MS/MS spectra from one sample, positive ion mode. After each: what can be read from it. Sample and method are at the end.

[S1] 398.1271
(84.081 6) C5H10N+
(102.092 14) C5H12NO+
(128.070 3)
(178.225 4)
(217.086 4)
(222.110 5)
(266.107 7)
(300.160 8) C18H22NO3+ loss of H2O4S
(318.170 100) C18H24NO4+ loss of SO3
(380.116 3)
(398.126 30) C18H24NO7S+ (precursor)
Annotation?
Best ion formula, uncertain: C18H24NO7S+. Confidence 0.72. Energy setting: 20.

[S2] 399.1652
(52.989 2)
(74.889 3)
(91.090 2)
(91.121 3)
(114.868 3)
(124.990 3)
(133.086 3)
(157.969 3)
(159.117 5) C12H15+
(172.060 3)
(177.128 100) C12H17O+
(178.226 3)
(178.854 3)
(205.122 8) C13H17O2+
(205.253 3)
(223.096 5) C12H15O4+
(223.131 52)
(223.169 11) C14H23O2+
(255.195 3)
(319.173 5)
(335.149 7) C18H23O6+ loss of CH2O2 + H2O
(338.951 3)
(368.003 3)
(376.046 3)
(399.164 23) C19H27O9+ (precursor)
What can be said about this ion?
Ion C19H27O9+, likely [M+H]+ of C19H26O9; structure open. Confidence 0.90. Energy setting: 15.

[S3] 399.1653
(80.036 3)
(129.055 4)
(159.117 10) C12H15+
(163.076 4) C10H11O2+
(177.128 100) C12H17O+
(178.227 10)
(205.123 8) C13H17O2+
(223.131 43)
(223.169 14) C14H23O2+
(263.002 2)
(267.318 2)
(267.759 2)
(319.172 3)
(335.149 6) C18H23O6+ loss of CH2O2 + H2O
(399.165 13) C19H27O9+ (precursor)
Which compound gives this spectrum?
Ion C19H27O9+, likely [M+H]+ of C19H26O9; structure open. Confidence 0.92. Energy setting: 20.

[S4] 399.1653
(50.022 3)
(135.107 3)
(159.117 14) C12H15+
(163.075 10) C10H11O2+
(177.128 100) C12H17O+
(181.022 3)
(205.122 10) C13H17O2+
(205.159 6) C14H21O+
(214.162 2)
(223.131 38)
(223.169 12) C14H23O2+
(239.966 4)
(274.107 4)
(376.048 4)
(389.788 4)
(399.162 7) C19H27O9+ (precursor)
Identity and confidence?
Ion C19H27O9+, likely [M+H]+ of C19H26O9; structure open. Confidence 0.91. Energy setting: 25.

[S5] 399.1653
(56.965 5)
(82.092 3)
(84.081 6)
(95.117 3)
(101.060 8) C5H9O2+
(101.946 4)
(107.049 6) C7H7O+
(117.070 12) C9H9+
(119.086 7) C9H11+
(140.998 6)
(141.018 4)
(156.829 6)
(159.117 32) C12H15+
(163.075 31) C10H11O2+
(177.128 100) C12H17O+
(178.229 10)
(230.920 6)
(276.907 3)
(305.070 5)
(360.911 5)
What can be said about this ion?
Ion C19H27O9+, likely [M+H]+ of C19H26O9; structure open. Confidence 0.95. Energy setting: 40.

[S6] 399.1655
(50.941 5)
(56.965 7)
(57.070 5) C4H9+
(68.971 5)
(84.960 8)
(85.028 7) C4H5O2+
(91.054 9) C7H7+
(93.070 5) C7H9+
(95.086 5) C7H11+
(97.116 5)
(105.070 6) C8H9+
(107.049 19) C7H7O+
(117.070 33) C9H9+
(119.086 10) C9H11+
(131.085 9) C10H11+
(135.055 5)
(141.960 5)
(159.117 57) C12H15+
(163.076 42) C10H11O2+
(177.128 100) C12H17O+
(178.228 16)
(182.100 6)
(248.745 5)
(280.073 5)
(314.391 6)
(318.199 6)
(343.941 5)
(364.200 4)
Annotation?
Ion C19H27O9+, likely [M+H]+ of C19H26O9; structure open. Confidence 0.93. Energy setting: 50.

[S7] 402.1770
(69.035 8) C4H5O+
(85.029 12) C4H5O2+
(91.054 14) C7H7+
(91.907 5)
(108.991 6)
(125.096 7) C8H13O+
(125.905 7)
(141.018 7) C6H5O4+
(143.107 12) C8H15O2+
(145.101 21) C11H13+
(173.096 71) C12H13O+
(178.868 7)
(191.107 100) C12H15O2+
(223.170 7) C14H23O2+
(223.983 7)
(292.270 4)
(301.058 8)
(306.037 7)
(358.406 7)
(361.094 7)
(396.261 6)
Annotation?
Ion C18H28NO9+, likely [M+NH4]+ of C18H24O9; structure open. Confidence 0.93. Energy setting: 25.

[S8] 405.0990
(89.084 2)
(118.023 3)
(132.104 3)
(144.987 2)
(183.081 13) C13H11O+
(201.091 10) C13H13O2+
(214.917 3)
(229.087 4)
(229.122 3)
(232.928 9)
(267.181 3)
(307.131 100) C18H20NaO3+ loss of H2O4S
(307.152 4)
(325.142 64) C18H22NaO4+ loss of SO3
(341.105 3)
(372.076 2)
(385.445 2)
(395.984 2)
What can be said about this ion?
Ion C18H22NaO7S+, likely [M+Na]+ of C18H22O7S; structure open. Confidence 0.93. Energy setting: 25.

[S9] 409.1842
(170.126 2)
(191.107 5) C12H15O2+
(199.022 3)
(205.123 3)
(215.105 3)
(216.132 3)
(233.116 21)
(233.152 100) C13H22NaO2+
(409.184 12) C19H30NaO8+ (precursor)
Identity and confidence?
Ion C19H30NaO8+, likely [M+Na]+ of C19H30O8; structure open. Confidence 0.93. Energy setting: 25.

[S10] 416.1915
(85.028 2)
(89.059 3)
(119.085 2)
(141.018 2)
(145.013 2)
(159.117 100) C12H15+
(160.120 9)
(191.106 2)
(199.111 10) C14H15O+
(201.127 5) C14H17O+
(205.122 4)
(219.101 3)
(227.106 6) C15H15O2+
(253.122 4) C17H17O2+
(259.085 5)
(265.122 3)
(271.133 5) C17H19O3+
(281.117 7) C18H17O3+
(283.133 4)
(299.128 10) C18H19O4+
(317.138 5) C18H21O5+ loss of CH9NO4
(327.122 5) C19H19O5+ loss of H11NO4
(345.133 5) C19H21O6+ loss of H9NO3
(363.144 48) C19H23O7+ loss of 2 H2O + NH3
(364.147 8)
Best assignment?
Ion C19H30NO9+, likely [M+NH4]+ of C19H26O9; structure open. Confidence 0.96. Energy setting: 25.

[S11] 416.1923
(80.007 3)
(85.029 8) C4H5O2+
(89.060 14) C4H9O2+
(115.895 4)
(127.039 6) C6H7O3+
(133.086 9) C6H13O3+
(134.090 8)
(145.049 9) C6H9O4+
(148.862 6)
(151.935 3)
(159.117 24) C12H15+
(177.115 4)
(177.128 12) C12H17O+
(180.087 6) C6H14NO5+
(191.107 76) C12H15O2+
(196.768 5)
(205.123 60) C13H17O2+
(219.102 100) C13H15O3+
(237.112 12) C13H17O4+
(240.160 11) C13H22NO3+
(254.139 44) C13H20NO4+
(279.162 6)
(349.667 5)
(363.144 40) C19H23O7+ loss of 2 H2O + NH3
(381.155 19) C19H25O8+ loss of H2O + NH3
(389.686 6)
(399.208 6)
(409.776 6)
Identity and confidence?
The ion is C19H30NO9+. Confidence 0.97. Energy setting: 20.

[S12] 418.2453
(89.060 3)
(114.066 9) C4H8N3O+
(166.086 7) C9H12NO2+
(180.102 15) C10H14NO2+
(245.165 3)
(305.186 100) C17H25N2O3+
(418.243 2) C21H32N5O4+ (precursor)
Annotation?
Best ion formula, uncertain: C21H32N5O4+. Confidence 0.74. Energy setting: 25.

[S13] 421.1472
(149.023 2)
(189.022 2)
(245.115 100) C13H18NaO3+
Identity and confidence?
The ion is C19H26NaO9+. Confidence 0.95. Energy setting: 40.

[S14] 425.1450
(55.055 3) C4H7+
(85.029 10) C4H5O2+
(141.019 6) C6H5O4+
(149.096 11) C10H13O+
(153.055 6) C8H9O3+
(161.096 4) C11H13O+
(163.112 7) C11H15O+
(165.055 6) C9H9O3+
(180.102 4)
(181.105 4)
(189.091 16) C12H13O2+
(195.077 9)
(203.107 34) C13H15O2+
(207.102 66) C12H15O3+
(221.118 15) C13H17O3+
(231.102 52) C14H15O3+
(231.139 4) C15H19O2+
(249.050 27)
(249.080 4)
(249.113 59) C14H17O4+
(249.147 6)
(267.091 4)
(267.123 23) C14H19O5+
(304.174 4)
(365.125 5) C18H21O8+ loss of C2H4O2
(389.124 5) C20H21O8+ loss of 2 H2O
(407.135 29) C20H23O9+ loss of H2O
(425.145 100) C20H25O10+ (precursor)
Annotation?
The ion is C20H25O10+. Confidence 0.98. Energy setting: 25.

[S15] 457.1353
(85.029 7) C4H5O2+
(135.081 9) C9H11O+
(141.018 9) C6H5O4+
(179.071 72) C10H11O3+
(189.091 5) C12H13O2+
(195.102 5) C11H15O3+
(203.070 4) C12H11O3+
(217.087 4) C13H13O3+
(221.081 100) C12H13O4+
(230.954 2)
(235.097 8) C13H15O4+
(237.076 7) C12H13O5+
(239.092 54) C12H15O5+
(268.285 3)
(269.044 3)
(270.910 4)
(281.103 7) C14H17O6+
(282.054 4)
(282.125 4)
(319.082 4)
(342.305 4)
(346.857 4)
(365.898 4)
(379.104 5) C18H19O9+ loss of C2H6O3
(384.886 5)
(390.089 4)
(394.429 5)
(452.454 3)
What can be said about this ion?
The ion is C20H25O12+. Class: Organooxygen compounds. Confidence 0.96. Energy setting: 40.

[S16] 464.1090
(114.066 6) C4H8N3O+
(125.057 5)
(174.990 10)
(177.818 5)
(202.988 5)
(242.072 5)
(244.087 24) C16H10N3+
(262.097 10) C16H12N3O+
(275.996 4)
(288.077 100) C17H10N3O2+
(306.068 7)
(306.087 46) C17H12N3O3+
(314.092 7)
(318.052 15)
(334.015 6)
(336.062 16) C17H10N3O5+
(348.098 16) C19H14N3O4+
(353.099 4)
(360.099 5) C20H14N3O4+
(364.056 5) C18H10N3O6+
(374.114 10) C21H16N3O4+ loss of C2H2O4
(388.094 5) C21H14N3O5+ loss of C2H4O3
(402.110 28) C22H16N3O5+ loss of CH2O3
(418.103 15)
(420.123 7)
(432.073 5)
(446.099 49) C23H16N3O7+ loss of H2O
(464.109 17) C23H18N3O8+ (precursor)
Annotation?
Formula only (level 4): ion C23H18N3O8+; adduct uncertain. Energy setting: 20.

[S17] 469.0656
(219.032 4)
(221.048 4)
(229.027 7)
(239.022 6)
(248.035 33)
(249.043 13)
(263.022 6)
(266.045 8)
(267.053 100)
(277.038 12)
(289.061 4)
(290.069 10)
(293.136 4)
(294.040 4)
(307.048 8)
(308.047 4)
(311.043 16)
(325.059 30)
(335.043 32)
(336.053 9) C14H9F3N5S+
(348.075 4)
(353.054 45)
(359.044 4)
(376.070 8)
(377.053 32)
(427.055 4) C14H10F3N8O3S+ loss of C2H2O
(451.059 4)
(469.065 38) C16H12F3N8O4S+ (precursor)
What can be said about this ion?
Level 4: C16H11F3N8O4S | [M+H]+. Energy setting: 25.

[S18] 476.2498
(56.965 3)
(57.034 4) C3H5O+
(69.033 5) C4H5O+
(69.070 21) C5H9+
(71.013 6) C3H3O2+
(85.029 100) C4H5O2+
(111.117 3)
(113.023 2)
(117.070 13) C9H9+
(118.073 3)
(119.085 6) C9H11+
(139.112 3)
(144.102 5) C7H14NO2+
(145.101 6) C11H13+
(156.089 2)
(193.054 2)
(290.057 2)
Identity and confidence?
The ion is C22H38NO10+. Confidence 0.95. Energy setting: 60.

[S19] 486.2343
(65.091 2)
(85.029 21) C4H5O2+
(89.026 2)
(98.913 2)
(121.101 4) C9H13+
(131.086 3)
(157.050 4)
(167.036 2)
(170.047 2)
(192.910 2)
(243.050 3)
(251.128 15) C14H19O4+
(261.061 4)
(310.202 100) C17H28NO4+
(311.089 2)
(328.108 2)
(421.835 2)
(427.159 3)
(439.844 2)
(468.223 4)
(486.234 36) C23H36NO10+ (precursor)
Identity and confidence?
The ion is C23H36NO10+. Confidence 0.98. Energy setting: 25.

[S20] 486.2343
(85.029 51) C4H5O2+
(93.070 4)
(103.039 4)
(121.101 6) C9H13+
(131.086 4)
(141.018 2)
(149.096 5) C10H13O+
(157.050 5) C7H9O4+
(237.929 2)
(243.051 2)
(251.128 17) C14H19O4+
(261.060 3)
(264.333 2)
(289.011 2)
(301.983 2)
(310.144 2)
(310.202 100) C17H28NO4+
(486.236 13) C23H36NO10+ (precursor)
What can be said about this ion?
The ion is C23H36NO10+. Confidence 0.98. Energy setting: 30.

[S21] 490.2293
(71.951 2)
(108.051 3)
(119.027 2)
(141.018 3)
(159.117 100) C12H15+
(205.123 5) C13H17O2+
(207.785 2)
(261.149 30) C16H21O3+
(271.025 6)
(279.160 13) C16H23O4+
(314.139 7)
(333.066 8)
(342.774 2)
Annotation?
Ion C22H36NO11+, likely [M+NH4]+ of C22H32O11; structure open. Confidence 0.98. Energy setting: 30.

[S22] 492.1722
(114.923 3)
(231.156 3)
(239.092 3)
(281.103 100) C14H17O6+
(299.113 29) C14H19O7+
(439.125 5) C20H23O11+ loss of 2 H2O + NH3
(482.767 3)
Best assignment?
Ion C20H30NO13+, likely [M+NH4]+ of C20H26O13; structure open. Confidence 0.92. Energy setting: 20.

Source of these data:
Source given for the study: Homo sapiens
Study: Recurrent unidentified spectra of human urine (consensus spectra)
